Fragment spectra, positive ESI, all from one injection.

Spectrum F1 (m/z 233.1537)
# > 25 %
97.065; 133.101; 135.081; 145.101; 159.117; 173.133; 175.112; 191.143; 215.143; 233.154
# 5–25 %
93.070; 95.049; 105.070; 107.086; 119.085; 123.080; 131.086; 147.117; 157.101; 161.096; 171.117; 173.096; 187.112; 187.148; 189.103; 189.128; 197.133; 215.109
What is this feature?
Ion formula C15H21O2+; adduct and structure open. Confidence 1.00. Observed at 359 s.

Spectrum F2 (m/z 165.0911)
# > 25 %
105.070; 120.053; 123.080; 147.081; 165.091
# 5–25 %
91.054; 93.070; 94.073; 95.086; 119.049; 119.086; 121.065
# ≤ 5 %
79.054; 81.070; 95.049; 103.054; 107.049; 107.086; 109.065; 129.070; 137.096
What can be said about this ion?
Ion formula C10H13O2+; adduct and structure open. Confidence 1.00. Observed at 360 s.

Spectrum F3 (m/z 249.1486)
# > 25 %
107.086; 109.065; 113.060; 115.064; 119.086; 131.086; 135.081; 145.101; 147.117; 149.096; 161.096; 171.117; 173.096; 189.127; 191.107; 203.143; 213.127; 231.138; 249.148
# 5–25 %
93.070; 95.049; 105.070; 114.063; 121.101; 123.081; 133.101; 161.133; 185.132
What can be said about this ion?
Ion formula C15H21O3+; adduct and structure open. Confidence 1.00. Observed at 361 s.

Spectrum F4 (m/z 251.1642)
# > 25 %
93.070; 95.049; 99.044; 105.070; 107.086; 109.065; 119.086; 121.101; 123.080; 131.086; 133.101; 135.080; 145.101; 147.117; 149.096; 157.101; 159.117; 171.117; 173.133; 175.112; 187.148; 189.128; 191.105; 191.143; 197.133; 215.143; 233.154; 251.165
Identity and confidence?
Peaks explained: 233.154 C15H21O2+, 215.143 C15H19O+, 189.128 C13H17O+, 173.133 C13H17+. C15H23O3+; most likely C15H22O3 as [M+H]+. No structure assigned. Confidence 0.93. Observed at 362 s.

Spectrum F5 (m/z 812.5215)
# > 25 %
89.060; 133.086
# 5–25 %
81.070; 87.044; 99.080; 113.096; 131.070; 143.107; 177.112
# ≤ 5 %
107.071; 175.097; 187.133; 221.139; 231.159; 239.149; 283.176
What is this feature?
Fragment formulas: 177.112 C8H17O4+, 133.086 C6H13O3+, 89.060 C4H9O2+, 87.044 C4H7O2+. C36H78NO18+; most likely C36H74O18 as [M+NH4]+. No structure assigned. Likely class: Organooxygen compounds. Confidence 0.91. Observed at 363 s.
Candidates for C36H74O18 [M+NH4]+, with the chance of each: CCC(COCCOCCOCCOCCOCCO)(COCCOCCOCCOCCOCCO)COCCOCCOCCOCCOCCO, p=0.30; CCC(COCCOCCOCCOCCO)(COCCOCCOCCOCCO)COCCOCCOCCOCCOCCOCCOCCO (in silico), p=0.05; CCC(CO)(COCCOCCOCCOCCOCCOCCOCCO)COCCOCCOCCOCCOCCOCCOCCOCCO (in silico), p=0.04; something else, p=0.61

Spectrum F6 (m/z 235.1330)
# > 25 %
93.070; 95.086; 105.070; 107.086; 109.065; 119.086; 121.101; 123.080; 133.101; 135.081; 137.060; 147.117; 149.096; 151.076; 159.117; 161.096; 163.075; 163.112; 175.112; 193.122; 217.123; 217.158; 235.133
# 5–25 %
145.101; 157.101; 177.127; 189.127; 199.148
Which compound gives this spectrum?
Main product ions: 217.123 C14H17O2+, 175.112 C12H15O+, 135.081 C9H11O+. Ion formula C14H19O3+; adduct and structure open. Confidence 1.00. Observed at 374 s.

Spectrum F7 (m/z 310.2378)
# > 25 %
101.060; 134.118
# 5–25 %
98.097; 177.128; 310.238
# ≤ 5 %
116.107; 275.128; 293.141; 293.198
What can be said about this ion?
C18H32NO3+; most likely C18H31NO3 as [M+H]+. No structure assigned. Confidence 0.75. Observed at 376 s.
Candidates for C18H31NO3 [M+H]+, with the chance of each: CCC(C)(C)c1ccc(O)c(CN(CC(C)O)CC(C)O)c1, p=0.13; something else, p=0.87

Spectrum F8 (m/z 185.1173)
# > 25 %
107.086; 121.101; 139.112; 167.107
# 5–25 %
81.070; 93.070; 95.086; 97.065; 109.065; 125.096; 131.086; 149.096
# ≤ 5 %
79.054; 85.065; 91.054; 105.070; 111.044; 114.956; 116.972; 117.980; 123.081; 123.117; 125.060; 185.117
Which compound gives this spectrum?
Ion formula C10H17O3+; adduct and structure open. Confidence 1.00. Observed at 377 s.

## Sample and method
Source given for the study: environmental samples
MS platform: Q Exactive
Study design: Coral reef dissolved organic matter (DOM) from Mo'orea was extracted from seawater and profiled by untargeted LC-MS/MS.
Setting: coral reef, Mo'orea
Material: seawater DOM (PPL extract)
Method: Q Exactive LC-MS/MS, PPL extract
Dataset: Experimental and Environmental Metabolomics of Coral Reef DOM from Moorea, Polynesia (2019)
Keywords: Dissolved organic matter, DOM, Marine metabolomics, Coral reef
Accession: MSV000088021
